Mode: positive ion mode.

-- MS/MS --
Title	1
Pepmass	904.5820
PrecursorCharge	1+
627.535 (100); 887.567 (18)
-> Ion C47H87NO13P+, likely [M+NH4]+ of C47H83O13P; structure open. Class: Glycerophospholipids. Eluted at 5.7 min.
Fragment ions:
887.567: C47H84O13P+
627.535: C41H71O4+

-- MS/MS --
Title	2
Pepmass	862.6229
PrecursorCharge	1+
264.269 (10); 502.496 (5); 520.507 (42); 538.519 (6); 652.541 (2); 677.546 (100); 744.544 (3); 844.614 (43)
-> Ion C46H88NO13+, likely [M+H]+ of C46H87NO13; structure open. Eluted at 5.9 min.
Fragment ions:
844.614: C46H86NO12+
538.519: C34H68NO3+
520.507: C34H66NO2+
502.496: C34H64NO+
264.269: C18H34N+

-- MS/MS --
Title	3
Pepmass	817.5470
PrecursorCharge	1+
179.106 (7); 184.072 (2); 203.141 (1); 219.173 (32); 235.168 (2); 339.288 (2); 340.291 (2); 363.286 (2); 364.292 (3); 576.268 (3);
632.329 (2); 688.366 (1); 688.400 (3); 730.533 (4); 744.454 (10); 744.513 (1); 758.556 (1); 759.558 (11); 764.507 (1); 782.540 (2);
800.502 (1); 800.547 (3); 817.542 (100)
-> Composition C48H73N4O7+; not identified further. Class: Benzene and substituted derivatives. Eluted at 5.8 min.
Fragment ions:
817.542: C48H73N4O7+ precursor
759.558: C47H73N3O5+•
744.454: C44H62N3O7+
688.400: C40H54N3O7+
632.329: C36H46N3O7+
576.268: C32H38N3O7+
363.286: C18H39N2O5+
339.288: C21H39O3+
235.168: C15H23O2+
219.173: C15H23O+
184.072: C7H10N3O3+
179.106: C11H15O2+
Candidates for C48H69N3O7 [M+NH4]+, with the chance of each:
CC(C)(C)c1cc(Cn2c(=O)n(Cc3cc(C(C)(C)C)c(O)c(C(C)(C)C)c3)c(=O)n(Cc3cc(C(C)(C)C)c(O)c(C(C)(C)CO)c3)c2=O)cc(C(C)(C)C)c1O (in silico): 8%
CC(C)(C)c1cc(Cn2c(=O)n(Cc3cc(C(C)(C)C)c(O)c(C(C)(C)C)c3)c(=O)n(Cc3cc(C(C)(C)C)c(O)c(C(C)(C)C)c3O)c2=O)cc(C(C)(C)C)c1O (in silico): 6%
none of these: 86%

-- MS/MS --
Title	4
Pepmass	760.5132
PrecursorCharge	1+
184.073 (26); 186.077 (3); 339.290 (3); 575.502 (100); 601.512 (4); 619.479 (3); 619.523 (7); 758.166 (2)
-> Fragments are those of a phosphatidylserine. Mass fits PS 34:2, C40H74NO10P, as [M+H]+. Only the total of carbons and double bonds is known. Eluted at 5.7 min.
Fragment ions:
619.523: C39H72O3P+
575.502: C37H67O4+

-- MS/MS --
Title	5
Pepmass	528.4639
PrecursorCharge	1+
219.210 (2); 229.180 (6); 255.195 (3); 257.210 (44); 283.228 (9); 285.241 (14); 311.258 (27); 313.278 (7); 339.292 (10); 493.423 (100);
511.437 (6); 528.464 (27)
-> Fragments are those of a diacylglycerol. Mass fits DG 12:0_16:1, C31H58O5, as [M+NH4]+. Double-bond positions are not determined. Eluted at 6.3 min.
Fragment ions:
528.464: C31H62NO5+ precursor
511.437: C31H59O5+
493.423: C31H57O4+
311.258: C19H35O3+
285.241: C17H33O3+
283.228: C17H31O3+
257.210: C15H29O3+
229.180: C13H25O3+

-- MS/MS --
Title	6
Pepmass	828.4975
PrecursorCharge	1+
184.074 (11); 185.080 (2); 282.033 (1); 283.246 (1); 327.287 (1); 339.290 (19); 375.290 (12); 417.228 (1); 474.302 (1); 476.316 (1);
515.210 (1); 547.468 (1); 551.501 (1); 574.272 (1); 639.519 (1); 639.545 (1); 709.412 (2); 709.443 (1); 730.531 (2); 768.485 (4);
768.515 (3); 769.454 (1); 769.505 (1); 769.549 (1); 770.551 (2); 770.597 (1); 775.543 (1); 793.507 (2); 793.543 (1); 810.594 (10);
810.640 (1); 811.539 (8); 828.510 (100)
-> Composition C41H76NNaO12P+; not identified further. This ion alone may not settle the call. Eluted at 5.7 min.
Fragment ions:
574.272: C25H46NNaO10P+
476.316: C24H47NO6P+
417.228: C24H33O6+
375.290: C24H39O3+
339.290: C21H39O3+

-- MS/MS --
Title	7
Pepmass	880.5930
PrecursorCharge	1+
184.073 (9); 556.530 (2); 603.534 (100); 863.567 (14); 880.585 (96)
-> Fragments are those of a phosphatidylinositol. Mass fits PI 36:2, C45H83O13P, as [M+NH4]+. Eluted at 5.9 min.
Fragment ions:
880.585: C45H87NO13P+ precursor
863.567: C45H84O13P+
603.534: C39H71O4+

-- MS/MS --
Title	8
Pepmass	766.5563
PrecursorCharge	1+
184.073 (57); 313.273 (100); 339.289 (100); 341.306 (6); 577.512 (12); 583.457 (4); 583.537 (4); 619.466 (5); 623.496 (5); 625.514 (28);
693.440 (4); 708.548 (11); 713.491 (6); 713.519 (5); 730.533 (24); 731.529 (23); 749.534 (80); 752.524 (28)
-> Composition C40H81NO10P+; not identified further. Eluted at 5.6 min.
Fragment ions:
749.534: C40H78O10P+
730.533: C40H77NO8P+
625.514: C34H74O7P+
583.457: C34H63O7+
341.306: C21H41O3+
339.289: C21H39O3+
313.273: C19H37O3+
184.073: C5H15NO4P+

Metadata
Organism: Homo sapiens
Sample metadata: strain: HuH-7_Lok; material: cells; time: 24 hours; genotype: TM6SF2 E167K overexpression; dose: 200 uM; treatment: BSA-oleic acid; medium: delipidated serum DMEM; method: positive mode QTOF
Title: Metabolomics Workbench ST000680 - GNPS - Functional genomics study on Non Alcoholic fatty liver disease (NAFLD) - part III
